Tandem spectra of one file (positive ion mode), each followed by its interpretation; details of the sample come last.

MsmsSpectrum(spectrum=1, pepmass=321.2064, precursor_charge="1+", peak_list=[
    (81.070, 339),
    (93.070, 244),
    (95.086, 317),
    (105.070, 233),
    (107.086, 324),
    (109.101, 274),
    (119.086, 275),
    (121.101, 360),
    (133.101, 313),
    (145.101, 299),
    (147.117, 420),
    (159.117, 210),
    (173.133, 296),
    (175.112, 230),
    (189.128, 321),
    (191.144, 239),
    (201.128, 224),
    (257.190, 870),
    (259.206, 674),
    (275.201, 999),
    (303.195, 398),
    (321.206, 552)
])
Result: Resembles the [M+H-H2O]+ spectrum of Dihydroartemisinin (CC1CCC2C(C)C(O)OC3OC4(C)CCC1C32OO4, m/z 267.1591); the precursor differs by +C4H6. 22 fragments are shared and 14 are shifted. Ion formula C19H29O4+. Treat the relationship as a lead only. tR 9.0 min.
Peaks: 81.070: C6H9+; 93.070: C7H9+; 95.086: C7H11+; 105.070: C8H9+; 107.086: C8H11+; 109.101: C8H13+; 119.086: C9H11+; 147.117: C11H15+; 159.117: C12H15+; 173.133: C13H17+; 175.112: C12H15O+; 189.128: C13H17O+; 201.128: C14H17O+; 257.190: C18H25O+; 275.201: C18H27O2+; 303.195: C19H27O3+; 321.206: C19H29O4+ precursor

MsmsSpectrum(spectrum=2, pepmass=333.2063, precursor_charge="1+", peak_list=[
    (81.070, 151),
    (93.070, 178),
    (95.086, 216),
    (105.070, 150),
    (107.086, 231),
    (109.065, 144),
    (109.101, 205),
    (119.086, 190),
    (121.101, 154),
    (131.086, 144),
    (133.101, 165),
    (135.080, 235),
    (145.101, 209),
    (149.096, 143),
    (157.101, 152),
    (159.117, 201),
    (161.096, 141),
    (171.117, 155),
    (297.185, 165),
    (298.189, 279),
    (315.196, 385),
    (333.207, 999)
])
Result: Ion formula C20H29O4+; adduct and structure open. Confidence 1.00. tR 9.0 min.
Peaks: 81.070: C6H9+; 93.070: C7H9+; 95.086: C7H11+; 105.070: C8H9+; 107.086: C8H11+; 109.065: C7H9O+; 109.101: C8H13+; 119.086: C9H11+; 131.086: C10H11+; 149.096: C10H13O+; 157.101: C12H13+; 159.117: C12H15+; 161.096: C11H13O+; 171.117: C13H15+; 297.185: C20H25O2+; 315.196: C20H27O3+; 333.207: C20H29O4+ precursor

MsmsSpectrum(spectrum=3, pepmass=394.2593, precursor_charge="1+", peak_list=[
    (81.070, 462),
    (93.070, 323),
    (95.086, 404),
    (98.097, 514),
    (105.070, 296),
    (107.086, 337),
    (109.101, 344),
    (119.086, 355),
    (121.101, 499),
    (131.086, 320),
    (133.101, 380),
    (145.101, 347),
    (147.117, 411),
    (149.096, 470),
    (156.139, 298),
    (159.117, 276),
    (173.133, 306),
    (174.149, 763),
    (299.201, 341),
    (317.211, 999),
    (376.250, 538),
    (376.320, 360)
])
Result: Ion formula C22H36NO5+; adduct and structure open. Confidence 1.00. tR 9.4 min.
Peaks: 81.070: C6H9+; 93.070: C7H9+; 95.086: C7H11+; 98.097: C6H12N+; 105.070: C8H9+; 107.086: C8H11+; 109.101: C8H13+; 119.086: C9H11+; 131.086: C10H11+; 147.117: C11H15+; 149.096: C10H13O+; 156.139: C9H18NO+; 159.117: C12H15+; 173.133: C13H17+; 174.149: C9H20NO2+; 299.201: C20H27O2+; 317.211: C20H29O3+; 376.250: C22H34NO4+

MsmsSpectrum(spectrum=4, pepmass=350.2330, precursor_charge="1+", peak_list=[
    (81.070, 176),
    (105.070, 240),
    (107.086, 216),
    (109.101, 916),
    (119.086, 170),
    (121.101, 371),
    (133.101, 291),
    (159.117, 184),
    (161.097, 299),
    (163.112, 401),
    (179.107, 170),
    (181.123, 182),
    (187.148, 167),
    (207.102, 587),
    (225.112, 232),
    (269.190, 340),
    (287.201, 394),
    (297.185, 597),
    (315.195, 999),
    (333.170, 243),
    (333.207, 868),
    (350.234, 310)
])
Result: Likely formula C20H28O4 ([M+NH4]+, ion C20H32NO4+). Confidence 0.99. tR 9.1 min.
Peaks: 81.070: C6H9+; 105.070: C8H9+; 107.086: C8H11+; 109.101: C8H13+; 119.086: C9H11+; 159.117: C12H15+; 161.097: C11H13O+; 163.112: C11H15O+; 179.107: C11H15O2+; 181.123: C11H17O2+; 187.148: C14H19+; 207.102: C12H15O3+; 225.112: C12H17O4+; 269.190: C19H25O+; 287.201: C19H27O2+; 297.185: C20H25O2+; 315.195: C20H27O3+; 333.207: C20H29O4+; 350.234: C20H32NO4+ precursor

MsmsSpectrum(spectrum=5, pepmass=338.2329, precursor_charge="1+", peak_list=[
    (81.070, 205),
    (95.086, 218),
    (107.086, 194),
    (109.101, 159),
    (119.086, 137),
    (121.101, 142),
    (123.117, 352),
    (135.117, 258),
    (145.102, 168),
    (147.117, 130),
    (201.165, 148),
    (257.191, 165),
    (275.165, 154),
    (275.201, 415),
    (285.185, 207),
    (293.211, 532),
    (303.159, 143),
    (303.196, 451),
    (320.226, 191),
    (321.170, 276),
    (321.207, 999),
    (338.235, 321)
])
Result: Ion formula C19H32NO4+; adduct and structure open. Confidence 1.00. tR 9.2 min.
Peaks: 81.070: C6H9+; 95.086: C7H11+; 107.086: C8H11+; 109.101: C8H13+; 119.086: C9H11+; 123.117: C9H15+; 135.117: C10H15+; 147.117: C11H15+; 201.165: C15H21+; 257.191: C18H25O+; 275.165: C17H23O3+; 275.201: C18H27O2+; 285.185: C19H25O2+; 293.211: C18H29O3+; 303.196: C19H27O3+; 321.207: C19H29O4+; 338.235: C19H32NO4+ precursor

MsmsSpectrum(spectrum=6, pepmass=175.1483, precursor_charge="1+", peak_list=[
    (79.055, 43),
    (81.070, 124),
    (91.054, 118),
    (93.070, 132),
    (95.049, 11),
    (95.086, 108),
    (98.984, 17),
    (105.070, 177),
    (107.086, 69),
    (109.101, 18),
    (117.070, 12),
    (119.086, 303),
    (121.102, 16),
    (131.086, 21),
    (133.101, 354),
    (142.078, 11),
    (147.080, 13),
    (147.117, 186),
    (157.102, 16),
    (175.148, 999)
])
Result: Ion formula C13H19+; adduct and structure open. May be an in-source fragment. Confidence 1.00. tR 9.2 min.
Peaks: 79.055: C6H7+; 81.070: C6H9+; 91.054: C7H7+; 93.070: C7H9+; 95.086: C7H11+; 105.070: C8H9+; 107.086: C8H11+; 109.101: C8H13+; 119.086: C9H11+; 131.086: C10H11+; 147.117: C11H15+; 175.148: C13H19+ precursor

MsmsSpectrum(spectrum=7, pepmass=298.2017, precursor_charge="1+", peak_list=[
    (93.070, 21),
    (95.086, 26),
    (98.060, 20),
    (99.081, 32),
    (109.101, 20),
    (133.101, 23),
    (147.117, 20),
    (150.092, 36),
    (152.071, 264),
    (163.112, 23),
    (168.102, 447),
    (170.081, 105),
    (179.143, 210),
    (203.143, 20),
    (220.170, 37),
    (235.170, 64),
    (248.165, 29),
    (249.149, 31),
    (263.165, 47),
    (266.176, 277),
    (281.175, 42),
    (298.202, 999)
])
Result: Ion formula C16H28NO4+; adduct and structure open. Confidence 0.99. tR 9.1 min.
Peaks: 93.070: C7H9+; 95.086: C7H11+; 98.060: C5H8NO+; 99.081: C6H11O+; 109.101: C8H13+; 147.117: C11H15+; 150.092: C9H12NO+; 152.071: C8H10NO2+; 163.112: C11H15O+; 168.102: C9H14NO2+; 170.081: C8H12NO3+; 179.143: C12H19O+; 203.143: C14H19O+; 220.170: C14H22NO+; 235.170: C15H23O2+; 248.165: C15H22NO2+; 249.149: C15H21O3+; 263.165: C16H23O3+; 266.176: C15H24NO3+; 281.175: C16H25O4+; 298.202: C16H28NO4+ precursor

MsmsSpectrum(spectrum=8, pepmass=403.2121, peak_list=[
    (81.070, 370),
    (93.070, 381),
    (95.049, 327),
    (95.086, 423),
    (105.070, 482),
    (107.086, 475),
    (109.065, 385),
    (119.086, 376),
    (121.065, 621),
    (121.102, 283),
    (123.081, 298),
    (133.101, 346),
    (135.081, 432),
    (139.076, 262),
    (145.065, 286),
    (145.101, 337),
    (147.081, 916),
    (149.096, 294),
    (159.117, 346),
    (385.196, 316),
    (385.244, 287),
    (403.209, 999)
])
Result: Not annotated. tR 9.4 min.

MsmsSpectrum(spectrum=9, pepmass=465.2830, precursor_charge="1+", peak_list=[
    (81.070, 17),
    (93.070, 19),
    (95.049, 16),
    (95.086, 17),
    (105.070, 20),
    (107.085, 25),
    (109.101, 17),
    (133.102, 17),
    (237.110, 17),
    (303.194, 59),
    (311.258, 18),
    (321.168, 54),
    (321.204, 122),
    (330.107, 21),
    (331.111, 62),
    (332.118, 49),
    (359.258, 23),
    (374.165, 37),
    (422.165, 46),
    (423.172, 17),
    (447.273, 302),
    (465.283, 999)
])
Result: Likely formula C24H42O7 ([M+Na]+, ion C24H42NaO7+). Confidence 0.96. tR 9.5 min.
Peaks: 81.070: C6H9+; 93.070: C7H9+; 95.049: C6H7O+; 95.086: C7H11+; 105.070: C8H9+; 107.085: C8H11+; 109.101: C8H13+; 237.110: C11H18NaO4+; 303.194: C17H28NaO3+; 311.258: C19H35O3+; 321.168: C16H26NaO5+; 321.204: C17H30NaO4+; 359.258: C23H35O3+; 447.273: C24H40NaO6+; 465.283: C24H42NaO7+ precursor

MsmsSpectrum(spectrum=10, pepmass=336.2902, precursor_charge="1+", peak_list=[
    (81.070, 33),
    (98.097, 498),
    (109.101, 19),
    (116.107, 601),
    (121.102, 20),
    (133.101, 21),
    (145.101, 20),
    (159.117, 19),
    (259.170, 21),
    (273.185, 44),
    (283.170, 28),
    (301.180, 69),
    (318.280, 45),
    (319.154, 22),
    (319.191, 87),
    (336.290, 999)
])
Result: Likely formula C21H37NO2 ([M+H]+, ion C21H38NO2+). Confidence 0.95. tR 9.2 min.
Peaks: 81.070: C6H9+; 98.097: C6H12N+; 116.107: C6H14NO+; 318.280: C21H36NO+; 336.290: C21H38NO2+ precursor

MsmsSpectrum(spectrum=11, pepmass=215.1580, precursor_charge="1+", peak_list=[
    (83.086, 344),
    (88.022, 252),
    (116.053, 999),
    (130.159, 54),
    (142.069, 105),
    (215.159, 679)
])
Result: Likely formula C11H22N2S ([M+H]+, ion C11H23N2S+). Confidence 0.96. tR 9.2 min.
Peaks: 83.086: C6H11+; 88.022: C3H6NS+; 116.053: C5H10NS+; 130.159: C8H20N+; 142.069: C7H12NS+; 215.159: C11H23N2S+ precursor

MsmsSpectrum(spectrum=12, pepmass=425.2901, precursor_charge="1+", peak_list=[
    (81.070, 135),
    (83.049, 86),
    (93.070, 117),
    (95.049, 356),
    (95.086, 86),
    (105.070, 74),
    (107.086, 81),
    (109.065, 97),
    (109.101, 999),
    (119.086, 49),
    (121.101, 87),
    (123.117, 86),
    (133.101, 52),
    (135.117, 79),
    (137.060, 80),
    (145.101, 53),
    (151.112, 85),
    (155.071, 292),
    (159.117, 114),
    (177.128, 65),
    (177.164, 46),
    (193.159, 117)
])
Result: Ion formula C24H41O6+; adduct and structure open. Confidence 1.00. tR 9.5 min.
Peaks: 81.070: C6H9+; 83.049: C5H7O+; 93.070: C7H9+; 95.049: C6H7O+; 95.086: C7H11+; 105.070: C8H9+; 107.086: C8H11+; 109.065: C7H9O+; 109.101: C8H13+; 119.086: C9H11+; 123.117: C9H15+; 135.117: C10H15+; 137.060: C8H9O2+; 151.112: C10H15O+; 155.071: C8H11O3+; 159.117: C12H15+; 177.128: C12H17O+; 177.164: C13H21+; 193.159: C13H21O+

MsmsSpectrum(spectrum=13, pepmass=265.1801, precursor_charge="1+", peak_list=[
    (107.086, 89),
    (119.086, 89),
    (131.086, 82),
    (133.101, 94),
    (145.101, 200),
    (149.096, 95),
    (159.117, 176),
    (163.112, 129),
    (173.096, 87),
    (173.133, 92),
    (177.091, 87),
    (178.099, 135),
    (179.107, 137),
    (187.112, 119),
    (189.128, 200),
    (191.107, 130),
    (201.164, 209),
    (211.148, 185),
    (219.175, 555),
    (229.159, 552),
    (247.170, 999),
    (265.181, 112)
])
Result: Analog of Damsin (C=C1C(=O)OC2C1CCC(C)C1CCC(=O)C12C); mass difference +16.0313, +CH4. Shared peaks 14, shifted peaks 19. So [M+H]+ of C16H24O3. The formula is firmer than the structure. tR 9.2 min.
Peaks: 107.086: C8H11+; 119.086: C9H11+; 131.086: C10H11+; 149.096: C10H13O+; 159.117: C12H15+; 163.112: C11H15O+; 173.133: C13H17+; 177.091: C11H13O2+; 187.112: C13H15O+; 189.128: C13H17O+; 191.107: C12H15O2+; 201.164: C15H21+; 211.148: C16H19+; 219.175: C15H23O+; 229.159: C16H21O+; 247.170: C16H23O2+; 265.181: C16H25O3+ precursor

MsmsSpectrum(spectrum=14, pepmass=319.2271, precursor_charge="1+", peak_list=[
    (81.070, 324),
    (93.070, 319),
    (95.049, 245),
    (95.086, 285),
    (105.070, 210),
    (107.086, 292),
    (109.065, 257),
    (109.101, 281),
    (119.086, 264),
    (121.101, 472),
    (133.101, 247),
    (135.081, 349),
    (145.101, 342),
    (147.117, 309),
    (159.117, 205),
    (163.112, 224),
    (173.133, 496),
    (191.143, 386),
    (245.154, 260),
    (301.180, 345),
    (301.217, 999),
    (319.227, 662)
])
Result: Ion formula C20H31O3+; adduct and structure open. Confidence 1.00. tR 9.0 min.
Peaks: 81.070: C6H9+; 93.070: C7H9+; 95.049: C6H7O+; 95.086: C7H11+; 105.070: C8H9+; 107.086: C8H11+; 109.065: C7H9O+; 109.101: C8H13+; 119.086: C9H11+; 147.117: C11H15+; 159.117: C12H15+; 163.112: C11H15O+; 173.133: C13H17+; 191.143: C13H19O+; 245.154: C16H21O2+; 301.217: C20H29O2+; 319.227: C20H31O3+ precursor

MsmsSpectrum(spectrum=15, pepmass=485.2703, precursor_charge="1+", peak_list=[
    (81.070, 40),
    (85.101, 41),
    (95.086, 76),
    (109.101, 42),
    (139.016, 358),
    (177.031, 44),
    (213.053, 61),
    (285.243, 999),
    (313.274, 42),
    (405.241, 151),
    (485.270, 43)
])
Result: Unknown. tR 9.5 min.

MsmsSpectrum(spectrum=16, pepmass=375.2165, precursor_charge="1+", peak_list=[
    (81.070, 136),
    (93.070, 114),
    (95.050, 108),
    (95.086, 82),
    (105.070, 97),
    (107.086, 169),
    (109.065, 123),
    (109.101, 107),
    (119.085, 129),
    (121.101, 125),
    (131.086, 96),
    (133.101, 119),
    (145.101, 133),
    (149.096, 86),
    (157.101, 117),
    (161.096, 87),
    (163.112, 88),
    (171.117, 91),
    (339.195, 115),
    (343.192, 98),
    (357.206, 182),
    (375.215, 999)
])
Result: Likely formula C22H30O5 ([M+H]+, ion C22H31O5+). Confidence 0.71. tR 9.0 min.
Peaks: 81.070: C6H9+; 93.070: C7H9+; 95.050: C6H7O+; 95.086: C7H11+; 105.070: C8H9+; 107.086: C8H11+; 109.065: C7H9O+; 109.101: C8H13+; 119.085: C9H11+; 131.086: C10H11+; 149.096: C10H13O+; 157.101: C12H13+; 161.096: C11H13O+; 163.112: C11H15O+; 171.117: C13H15+; 339.195: C22H27O3+; 343.192: C21H27O4+; 357.206: C22H29O4+; 375.215: C22H31O5+ precursor

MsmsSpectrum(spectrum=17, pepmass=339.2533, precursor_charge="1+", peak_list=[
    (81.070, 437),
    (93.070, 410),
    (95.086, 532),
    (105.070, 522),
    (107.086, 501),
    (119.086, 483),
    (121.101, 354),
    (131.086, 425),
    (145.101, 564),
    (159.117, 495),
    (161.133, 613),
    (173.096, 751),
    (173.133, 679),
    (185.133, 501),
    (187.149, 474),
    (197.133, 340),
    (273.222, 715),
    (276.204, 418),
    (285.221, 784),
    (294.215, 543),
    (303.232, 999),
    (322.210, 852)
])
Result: Ion formula C20H35O4+; adduct and structure open. Confidence 1.00. tR 9.2 min.
Peaks: 81.070: C6H9+; 93.070: C7H9+; 95.086: C7H11+; 105.070: C8H9+; 107.086: C8H11+; 119.086: C9H11+; 131.086: C10H11+; 159.117: C12H15+; 161.133: C12H17+; 173.096: C12H13O+; 173.133: C13H17+; 185.133: C14H17+; 273.222: C19H29O+; 285.221: C20H29O+; 303.232: C20H31O2+

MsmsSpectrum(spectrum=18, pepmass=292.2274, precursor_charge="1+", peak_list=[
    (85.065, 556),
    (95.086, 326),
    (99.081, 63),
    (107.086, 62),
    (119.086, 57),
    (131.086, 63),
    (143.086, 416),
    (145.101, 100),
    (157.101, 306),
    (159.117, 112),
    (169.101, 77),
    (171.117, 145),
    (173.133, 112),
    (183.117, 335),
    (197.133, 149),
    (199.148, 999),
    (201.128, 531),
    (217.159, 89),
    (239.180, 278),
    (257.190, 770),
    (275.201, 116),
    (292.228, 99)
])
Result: Likely formula C18H26O2 ([M+NH4]+, ion C18H30NO2+). Confidence 0.98. tR 9.2 min.
Peaks: 85.065: C5H9O+; 95.086: C7H11+; 99.081: C6H11O+; 107.086: C8H11+; 119.086: C9H11+; 131.086: C10H11+; 143.086: C11H11+; 157.101: C12H13+; 159.117: C12H15+; 173.133: C13H17+; 197.133: C15H17+; 199.148: C15H19+; 217.159: C15H21O+; 239.180: C18H23+; 257.190: C18H25O+; 275.201: C18H27O2+; 292.228: C18H30NO2+ precursor

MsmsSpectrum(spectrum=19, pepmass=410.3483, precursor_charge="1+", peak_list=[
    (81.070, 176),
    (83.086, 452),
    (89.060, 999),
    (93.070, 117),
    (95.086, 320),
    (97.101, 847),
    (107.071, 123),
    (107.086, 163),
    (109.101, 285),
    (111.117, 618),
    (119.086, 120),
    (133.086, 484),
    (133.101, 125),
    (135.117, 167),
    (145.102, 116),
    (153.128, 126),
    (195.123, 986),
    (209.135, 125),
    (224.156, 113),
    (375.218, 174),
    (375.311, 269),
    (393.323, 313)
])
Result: Likely formula C21H44O6 ([M+NH4]+, ion C21H48NO6+). Confidence 0.95. tR 9.3 min.
Peaks: 81.070: C6H9+; 83.086: C6H11+; 93.070: C7H9+; 95.086: C7H11+; 97.101: C7H13+; 107.071: C4H11O3+; 107.086: C8H11+; 109.101: C8H13+; 111.117: C8H15+; 119.086: C9H11+; 135.117: C10H15+; 153.128: C10H17O+; 195.123: C8H19O5+; 375.311: C21H43O5+; 393.323: C21H45O6+

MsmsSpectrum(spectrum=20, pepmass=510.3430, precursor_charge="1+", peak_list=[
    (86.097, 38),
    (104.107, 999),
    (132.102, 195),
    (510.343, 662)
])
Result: Ion formula C28H48NO7+; adduct and structure open. Confidence 0.91. tR 9.3 min.
Peaks: 104.107: C5H14NO+; 132.102: C6H14NO2+; 510.343: C28H48NO7+ precursor

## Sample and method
Source given for the study: Ocean Environmental Samples
Instrument: Q Exactive
Method: Q Exactive
Project: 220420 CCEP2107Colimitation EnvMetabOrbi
Keywords: Ocean
